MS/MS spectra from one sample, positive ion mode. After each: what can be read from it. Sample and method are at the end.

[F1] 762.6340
184.072 (100, C9H12O4+•), 638.728 (24), 185.061 (19), 476.445 (16), 524.446 (15, C28H63NO5P+), 617.776 (11), 323.676 (10), 616.704 (10), 458.440 (9), 552.789 (9), 639.858 (7), 759.746 (5), 744.856 (5), 384.708 (3), 489.168 (3), 747.475 (2), 186.039 (2), 493.848 (2)
Assignment: Lipid: PC O-35:0 (C43H88NO7P, [M+H]+). Elutes at 61.6 min.

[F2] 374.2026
304.125 (100, C16H16F2N3O+ (loss of C5H10)), 286.115 (95, C16H14F2N3+ (loss of C5H12O)), 374.202 (13, C21H26F2N3O+ (precursor)), 356.191 (10, C21H24F2N3+ (loss of H2O)), 274.115 (10, C15H14F2N3+), 168.074 (8), 357.045 (2), 113.069 (2), 238.151 (1), 275.099 (1), 132.100 (1)
Assignment: Best formula C21H25F2N3O as [M+H]+; not identified further. Elutes at 4.8 min.

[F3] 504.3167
375.166 (100, C17H27O9+), 431.228 (64, C21H35O9+ (loss of C4H11N)), 487.289 (16, C25H43O9+ (loss of NH3)), 319.103 (7, C13H19O9+), 376.158 (3), 377.156 (2), 415.176 (1), 261.168 (1), 504.314 (1, C25H46NO9+ (precursor)), 416.186 (1), 439.206 (1), 269.057 (1), 341.101 (1), 412.008 (1)
Assignment: Level 4: C25H42O9 | [M+NH4]+. Elutes at 13.9 min.

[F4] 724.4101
724.410 (100, C40H51FN9O3+ (precursor)), 533.273 (83), 213.122 (35), 532.270 (32), 534.275 (25), 214.125 (18, C11H17FNO2+), 191.140 (5, C8H19N2O3+), 192.144 (3), 215.128 (2)
Assignment: Best formula C40H50FN9O3 as [M+H]+; not identified further. Elutes at 31.2 min.

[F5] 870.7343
184.075 (100, C12H10NO+), 852.875 (85), 746.766 (68), 810.632 (36), 464.343 (31), 587.563 (25), 660.617 (18), 431.405 (17), 613.711 (16), 663.555 (15), 563.469 (15), 851.934 (14), 580.108 (13), 512.739 (13), 853.719 (13), 829.018 (13), 699.647 (13), 615.527 (12), 799.050 (12), 662.652 (11), 629.752 (11), 609.775 (11), 664.319 (10), 826.702 (10, C49H97NO6P+ (loss of C2H4O)), 558.641 (10), 492.421 (9), 602.603 (8), 578.593 (8)
Assignment: Precursor ion composition C51H101NO7P+; no structure assigned. Elutes at 68.6 min.

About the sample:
Organism: Homo sapiens
MS platform: LTQ Orbitrap Velos
Preparation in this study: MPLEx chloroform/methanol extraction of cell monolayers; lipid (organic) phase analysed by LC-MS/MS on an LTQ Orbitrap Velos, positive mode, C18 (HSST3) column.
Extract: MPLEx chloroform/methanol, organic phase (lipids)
Strain: Calu-3
Method: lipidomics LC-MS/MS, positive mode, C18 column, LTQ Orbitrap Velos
Time: 48 h
Material: cultured lung cells, lipid extract
Treatment: pandemic H1N1 influenza virus (Cal04)
Project: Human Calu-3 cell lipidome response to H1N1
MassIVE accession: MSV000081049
